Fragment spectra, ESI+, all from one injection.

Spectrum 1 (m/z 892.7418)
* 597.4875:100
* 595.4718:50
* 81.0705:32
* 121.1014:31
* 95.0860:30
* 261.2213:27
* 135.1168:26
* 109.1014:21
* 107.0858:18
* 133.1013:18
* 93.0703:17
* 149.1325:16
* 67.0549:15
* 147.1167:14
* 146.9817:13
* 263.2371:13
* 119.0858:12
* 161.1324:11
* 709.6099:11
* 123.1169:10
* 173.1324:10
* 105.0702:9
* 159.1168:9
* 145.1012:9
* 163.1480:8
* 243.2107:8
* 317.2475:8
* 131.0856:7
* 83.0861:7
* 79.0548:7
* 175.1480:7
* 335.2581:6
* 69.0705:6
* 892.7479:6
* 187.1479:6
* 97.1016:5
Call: Lipid: TG 54:8 (C57H94O6, [M+NH4]+). Sum composition; the individual chains are not resolved. Eluted at 27.3 min.
Annotated peaks: m/z 892.7479 C57H98NO6+ (precursor); m/z 597.4875 C39H65O4+; m/z 595.4718 C39H63O4+; m/z 335.2581 C21H35O3+; m/z 317.2475 C21H33O2+; m/z 263.2371 C18H31O+; m/z 261.2213 C18H29O+; m/z 243.2107 C18H27+; m/z 187.1479 C14H19+; m/z 175.1480 C13H19+; m/z 173.1324 C13H17+; m/z 163.1480 C12H19+; m/z 161.1324 C12H17+; m/z 159.1168 C12H15+; m/z 149.1325 C11H17+; m/z 147.1167 C11H15+; m/z 145.1012 C11H13+; m/z 135.1168 C10H15+; m/z 133.1013 C10H13+; m/z 131.0856 C10H11+; m/z 123.1169 C9H15+; m/z 121.1014 C9H13+; m/z 119.0858 C9H11+; m/z 109.1014 C8H13+; m/z 107.0858 C8H11+; m/z 105.0702 C8H9+; m/z 97.1016 C7H13+; m/z 95.0860 C7H11+; m/z 93.0703 C7H9+; m/z 83.0861 C6H11+; m/z 81.0705 C6H9+; m/z 79.0548 C6H7+; m/z 69.0705 C5H9+; m/z 67.0549 C5H7+

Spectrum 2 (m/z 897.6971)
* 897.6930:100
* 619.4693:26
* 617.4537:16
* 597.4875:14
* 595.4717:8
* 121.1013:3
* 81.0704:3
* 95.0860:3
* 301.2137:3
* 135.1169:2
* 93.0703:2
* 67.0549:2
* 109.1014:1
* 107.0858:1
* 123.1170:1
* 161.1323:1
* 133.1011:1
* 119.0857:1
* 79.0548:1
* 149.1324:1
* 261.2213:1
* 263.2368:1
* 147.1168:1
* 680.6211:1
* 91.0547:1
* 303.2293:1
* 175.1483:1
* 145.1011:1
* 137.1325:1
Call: C57H94NaO6+; most likely C57H94O6 as [M+Na]+. No structure assigned. Class: Glycerolipids. Confidence 0.94. Eluted at 27.2 min.
Annotated peaks: m/z 897.6930 C57H94NaO6+ (precursor); m/z 619.4693 C39H64NaO4+; m/z 617.4537 C39H62NaO4+; m/z 301.2137 C18H30NaO2+; m/z 161.1323 C12H17+; m/z 135.1169 C10H15+; m/z 123.1170 C9H15+; m/z 121.1013 C9H13+; m/z 109.1014 C8H13+; m/z 107.0858 C8H11+; m/z 95.0860 C7H11+; m/z 93.0703 C7H9+; m/z 81.0704 C6H9+; m/z 67.0549 C5H7+

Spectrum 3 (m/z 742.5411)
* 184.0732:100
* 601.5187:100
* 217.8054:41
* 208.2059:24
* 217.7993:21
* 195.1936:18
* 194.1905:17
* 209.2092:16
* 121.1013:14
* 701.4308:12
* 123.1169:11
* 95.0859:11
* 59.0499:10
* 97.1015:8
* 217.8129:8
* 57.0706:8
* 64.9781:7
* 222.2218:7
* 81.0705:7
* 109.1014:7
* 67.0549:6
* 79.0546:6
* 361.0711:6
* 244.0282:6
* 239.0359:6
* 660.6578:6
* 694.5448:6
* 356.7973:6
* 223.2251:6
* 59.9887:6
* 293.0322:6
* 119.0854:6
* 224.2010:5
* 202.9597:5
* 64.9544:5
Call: Composition C41H77NO8P+; not identified further. Class: Glycerophospholipids. Confidence 0.99. Eluted at 27.1 min.
Annotated peaks: m/z 601.5187 C39H69O4+; m/z 224.2010 C14H26NO+; m/z 222.2218 C15H28N+; m/z 208.2059 C14H26N+; m/z 194.1905 C13H24N+; m/z 184.0732 C5H15NO4P+; m/z 123.1169 C9H15+; m/z 121.1013 C9H13+; m/z 119.0854 C9H11+; m/z 109.1014 C8H13+; m/z 97.1015 C7H13+; m/z 95.0859 C7H11+; m/z 81.0705 C6H9+; m/z 79.0546 C6H7+; m/z 67.0549 C5H7+; m/z 59.0499 C3H7O+; m/z 57.0706 C4H9+

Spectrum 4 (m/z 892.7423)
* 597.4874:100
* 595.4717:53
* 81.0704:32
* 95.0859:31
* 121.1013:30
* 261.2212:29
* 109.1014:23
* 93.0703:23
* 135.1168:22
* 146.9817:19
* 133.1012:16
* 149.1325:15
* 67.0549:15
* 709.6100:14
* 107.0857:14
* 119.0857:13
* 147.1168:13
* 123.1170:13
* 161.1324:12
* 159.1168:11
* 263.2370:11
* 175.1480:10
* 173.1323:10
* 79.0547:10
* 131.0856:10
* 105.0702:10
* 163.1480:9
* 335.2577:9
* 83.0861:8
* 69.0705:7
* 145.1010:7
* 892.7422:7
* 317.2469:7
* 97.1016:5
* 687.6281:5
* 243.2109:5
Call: triacylglycerol; TG 54:8; C57H94O6; [M+NH4]+. Eluted at 27.0 min.
Annotated peaks: m/z 892.7422 C57H98NO6+ (precursor); m/z 687.6281 C45H83O4+; m/z 597.4874 C39H65O4+; m/z 595.4717 C39H63O4+; m/z 335.2577 C21H35O3+; m/z 317.2469 C21H33O2+; m/z 263.2370 C18H31O+; m/z 261.2212 C18H29O+; m/z 243.2109 C18H27+; m/z 175.1480 C13H19+; m/z 173.1323 C13H17+; m/z 163.1480 C12H19+; m/z 161.1324 C12H17+; m/z 159.1168 C12H15+; m/z 149.1325 C11H17+; m/z 147.1168 C11H15+; m/z 145.1010 C11H13+; m/z 135.1168 C10H15+; m/z 133.1012 C10H13+; m/z 131.0856 C10H11+; m/z 123.1170 C9H15+; m/z 121.1013 C9H13+; m/z 119.0857 C9H11+; m/z 109.1014 C8H13+; m/z 107.0857 C8H11+; m/z 105.0702 C8H9+; m/z 97.1016 C7H13+; m/z 95.0859 C7H11+; m/z 93.0703 C7H9+; m/z 83.0861 C6H11+; m/z 81.0704 C6H9+; m/z 79.0547 C6H7+; m/z 69.0705 C5H9+; m/z 67.0549 C5H7+

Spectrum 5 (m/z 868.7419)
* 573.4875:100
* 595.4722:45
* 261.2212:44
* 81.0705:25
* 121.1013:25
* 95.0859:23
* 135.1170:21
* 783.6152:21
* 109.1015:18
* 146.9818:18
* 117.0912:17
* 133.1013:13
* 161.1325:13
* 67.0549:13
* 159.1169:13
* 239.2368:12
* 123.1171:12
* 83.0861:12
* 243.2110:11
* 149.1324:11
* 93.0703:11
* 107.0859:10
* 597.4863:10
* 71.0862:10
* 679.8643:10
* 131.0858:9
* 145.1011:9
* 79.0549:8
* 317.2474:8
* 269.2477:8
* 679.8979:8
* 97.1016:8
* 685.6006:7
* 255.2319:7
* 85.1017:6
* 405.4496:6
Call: Lipid: TG 52:6 (C55H94O6, [M+NH4]+). Eluted at 27.3 min.
Annotated peaks: m/z 597.4863 C39H65O4+; m/z 595.4722 C39H63O4+; m/z 573.4875 C37H65O4+; m/z 317.2474 C21H33O2+; m/z 269.2477 C17H33O2+; m/z 261.2212 C18H29O+; m/z 255.2319 C16H31O2+; m/z 243.2110 C18H27+; m/z 239.2368 C16H31O+; m/z 161.1325 C12H17+; m/z 159.1169 C12H15+; m/z 149.1324 C11H17+; m/z 145.1011 C11H13+; m/z 135.1170 C10H15+; m/z 133.1013 C10H13+; m/z 131.0858 C10H11+; m/z 123.1171 C9H15+; m/z 121.1013 C9H13+; m/z 117.0912 C6H13O2+; m/z 109.1015 C8H13+; m/z 107.0859 C8H11+; m/z 97.1016 C7H13+; m/z 95.0859 C7H11+; m/z 93.0703 C7H9+; m/z 85.1017 C6H13+; m/z 83.0861 C6H11+; m/z 81.0705 C6H9+; m/z 79.0549 C6H7+; m/z 71.0862 C5H11+; m/z 67.0549 C5H7+

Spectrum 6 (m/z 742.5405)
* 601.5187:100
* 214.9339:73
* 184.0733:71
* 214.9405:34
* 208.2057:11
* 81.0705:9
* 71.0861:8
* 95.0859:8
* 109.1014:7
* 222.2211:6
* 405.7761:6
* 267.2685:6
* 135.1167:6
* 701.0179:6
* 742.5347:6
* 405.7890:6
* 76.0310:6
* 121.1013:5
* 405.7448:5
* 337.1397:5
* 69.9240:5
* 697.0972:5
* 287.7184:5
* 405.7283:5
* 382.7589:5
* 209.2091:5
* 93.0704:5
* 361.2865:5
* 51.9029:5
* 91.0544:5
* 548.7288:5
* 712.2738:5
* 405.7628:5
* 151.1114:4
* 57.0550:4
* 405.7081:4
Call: Composition C41H77NO8P+; not identified further. Class: Glycerophospholipids. Confidence 0.98. Eluted at 27.2 min.
Annotated peaks: m/z 742.5347 C41H77NO8P+ (precursor); m/z 601.5187 C39H69O4+; m/z 361.2865 C20H42O3P+; m/z 267.2685 C18H35O+; m/z 222.2211 C15H28N+; m/z 208.2057 C14H26N+; m/z 184.0733 C5H15NO4P+; m/z 151.1114 C10H15O+; m/z 135.1167 C10H15+; m/z 121.1013 C9H13+; m/z 109.1014 C8H13+; m/z 95.0859 C7H11+; m/z 93.0704 C7H9+; m/z 91.0544 C7H7+; m/z 81.0705 C6H9+; m/z 71.0861 C5H11+

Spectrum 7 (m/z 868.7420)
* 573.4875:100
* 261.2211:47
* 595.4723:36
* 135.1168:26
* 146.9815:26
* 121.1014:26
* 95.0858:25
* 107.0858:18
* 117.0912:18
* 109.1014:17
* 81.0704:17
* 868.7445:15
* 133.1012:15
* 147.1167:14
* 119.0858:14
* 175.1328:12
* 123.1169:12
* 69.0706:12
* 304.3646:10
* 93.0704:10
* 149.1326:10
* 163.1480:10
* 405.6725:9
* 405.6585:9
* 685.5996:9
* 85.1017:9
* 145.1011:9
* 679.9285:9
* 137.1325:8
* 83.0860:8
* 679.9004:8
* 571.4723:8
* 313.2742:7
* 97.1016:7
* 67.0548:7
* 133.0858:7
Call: Lipid: TG 52:6 (C55H94O6, [M+NH4]+). Only the total of carbons and double bonds is known. Eluted at 27.2 min.
Annotated peaks: m/z 868.7445 C55H98NO6+ (precursor); m/z 595.4723 C39H63O4+; m/z 573.4875 C37H65O4+; m/z 571.4723 C37H63O4+; m/z 313.2742 C19H37O3+; m/z 261.2211 C18H29O+; m/z 175.1328 C9H19O3+; m/z 163.1480 C12H19+; m/z 149.1326 C11H17+; m/z 147.1167 C11H15+; m/z 145.1011 C11H13+; m/z 137.1325 C10H17+; m/z 135.1168 C10H15+; m/z 133.1012 C10H13+; m/z 123.1169 C9H15+; m/z 121.1014 C9H13+; m/z 119.0858 C9H11+; m/z 117.0912 C6H13O2+; m/z 109.1014 C8H13+; m/z 107.0858 C8H11+; m/z 97.1016 C7H13+; m/z 95.0858 C7H11+; m/z 93.0704 C7H9+; m/z 85.1017 C6H13+; m/z 83.0860 C6H11+; m/z 81.0704 C6H9+; m/z 69.0706 C5H9+; m/z 67.0548 C5H7+

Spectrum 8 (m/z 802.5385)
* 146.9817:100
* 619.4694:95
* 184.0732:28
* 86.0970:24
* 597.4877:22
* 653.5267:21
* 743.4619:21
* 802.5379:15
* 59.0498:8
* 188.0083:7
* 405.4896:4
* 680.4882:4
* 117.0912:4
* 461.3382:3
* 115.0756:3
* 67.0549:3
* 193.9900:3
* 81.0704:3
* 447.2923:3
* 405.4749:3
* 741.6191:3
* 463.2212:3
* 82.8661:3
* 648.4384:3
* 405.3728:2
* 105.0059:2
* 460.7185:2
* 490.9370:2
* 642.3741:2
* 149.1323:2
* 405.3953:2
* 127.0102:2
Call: C44H78NNaO8P+; most likely C44H78NO8P as [M+Na]+. No structure assigned. Class: Glycerophospholipids. Confidence 0.93. Eluted at 27.3 min.
Annotated peaks: m/z 802.5379 C44H78NNaO8P+ (precursor); m/z 743.4619 C41H69NaO8P+ loss of C3H9N; m/z 188.0083 C4H8NNaO4P+; m/z 146.9817 C2H5NaO4P+; m/z 86.0970 C5H12N+; m/z 59.0498 C3H7O+

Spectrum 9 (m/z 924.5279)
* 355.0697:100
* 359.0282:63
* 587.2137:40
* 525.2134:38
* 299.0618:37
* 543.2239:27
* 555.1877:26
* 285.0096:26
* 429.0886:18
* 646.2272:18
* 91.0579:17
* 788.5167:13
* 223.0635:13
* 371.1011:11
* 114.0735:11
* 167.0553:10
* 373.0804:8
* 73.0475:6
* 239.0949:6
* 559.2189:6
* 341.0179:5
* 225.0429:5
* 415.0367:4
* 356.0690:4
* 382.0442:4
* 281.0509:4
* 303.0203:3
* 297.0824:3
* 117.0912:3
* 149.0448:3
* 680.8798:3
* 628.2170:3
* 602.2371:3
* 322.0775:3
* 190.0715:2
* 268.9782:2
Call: No confident match or formula. Eluted at 27.1 min.

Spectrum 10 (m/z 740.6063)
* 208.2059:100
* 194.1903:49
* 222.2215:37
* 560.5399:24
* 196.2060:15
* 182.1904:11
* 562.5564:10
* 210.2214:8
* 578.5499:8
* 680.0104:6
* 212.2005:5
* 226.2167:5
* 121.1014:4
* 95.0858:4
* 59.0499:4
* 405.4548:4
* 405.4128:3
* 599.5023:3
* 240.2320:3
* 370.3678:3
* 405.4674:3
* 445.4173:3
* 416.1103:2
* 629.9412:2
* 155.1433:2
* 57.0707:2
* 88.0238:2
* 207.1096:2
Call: C43H82NO8+; most likely C43H81NO8 as [M+H]+. No structure assigned. Class: Sphingolipids. Confidence 0.97. Eluted at 27.1 min.
Annotated peaks: m/z 578.5499 C37H72NO3+; m/z 562.5564 C37H72NO2+; m/z 560.5399 C37H70NO2+; m/z 226.2167 C14H28NO+; m/z 222.2215 C15H28N+; m/z 212.2005 C13H26NO+; m/z 210.2214 C14H28N+; m/z 208.2059 C14H26N+; m/z 196.2060 C13H26N+; m/z 194.1903 C13H24N+; m/z 182.1904 C12H24N+; m/z 121.1014 C9H13+; m/z 95.0858 C7H11+; m/z 59.0499 C3H7O+

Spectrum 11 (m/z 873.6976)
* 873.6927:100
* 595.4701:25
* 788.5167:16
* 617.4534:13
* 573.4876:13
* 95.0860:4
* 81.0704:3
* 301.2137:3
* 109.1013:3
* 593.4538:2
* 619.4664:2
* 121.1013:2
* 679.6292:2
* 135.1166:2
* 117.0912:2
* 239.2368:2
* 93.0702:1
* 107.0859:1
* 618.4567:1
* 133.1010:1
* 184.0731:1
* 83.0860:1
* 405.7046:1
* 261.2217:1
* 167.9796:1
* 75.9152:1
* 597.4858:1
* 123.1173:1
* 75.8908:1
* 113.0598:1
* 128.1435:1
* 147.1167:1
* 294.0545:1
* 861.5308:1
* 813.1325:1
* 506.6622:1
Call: C55H94NaO6+; most likely C55H94O6 as [M+Na]+. No structure assigned. Class: Glycerolipids. Confidence 0.94. Eluted at 27.0 min.
Annotated peaks: m/z 873.6927 C55H94NaO6+ (precursor); m/z 617.4534 C39H62NaO4+; m/z 593.4538 C37H62NaO4+; m/z 301.2137 C18H30NaO2+; m/z 261.2217 C18H29O+; m/z 239.2368 C16H31O+; m/z 135.1166 C10H15+; m/z 133.1010 C10H13+; m/z 121.1013 C9H13+; m/z 117.0912 C6H13O2+; m/z 109.1013 C8H13+; m/z 107.0859 C8H11+; m/z 95.0860 C7H11+; m/z 93.0702 C7H9+; m/z 83.0860 C6H11+; m/z 81.0704 C6H9+

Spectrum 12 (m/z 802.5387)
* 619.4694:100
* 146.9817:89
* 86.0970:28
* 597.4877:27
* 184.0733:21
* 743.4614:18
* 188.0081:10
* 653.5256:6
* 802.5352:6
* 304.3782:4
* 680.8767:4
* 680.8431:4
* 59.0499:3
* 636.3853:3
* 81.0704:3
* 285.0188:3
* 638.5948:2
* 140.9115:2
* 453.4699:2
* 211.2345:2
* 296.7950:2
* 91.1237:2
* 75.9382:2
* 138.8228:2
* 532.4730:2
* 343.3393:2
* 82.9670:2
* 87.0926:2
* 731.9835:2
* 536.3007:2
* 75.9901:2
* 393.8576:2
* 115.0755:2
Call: C44H78NNaO8P+; most likely C44H78NO8P as [M+Na]+. No structure assigned. Class: Glycerophospholipids. Confidence 0.94. Eluted at 27.1 min.
Annotated peaks: m/z 802.5352 C44H78NNaO8P+ (precursor); m/z 743.4614 C41H69NaO8P+ loss of C3H9N; m/z 188.0081 C4H8NNaO4P+; m/z 146.9817 C2H5NaO4P+; m/z 86.0970 C5H12N+

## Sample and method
Species: Euploea core
Acquired on: Q Exactive
Study design: Untargeted metabolomics of a gut segment (midgut, MG1) from the butterfly Euploea core.
Dataset: Euploeacore ECMG1gutsegment untargeted mzxml
Repository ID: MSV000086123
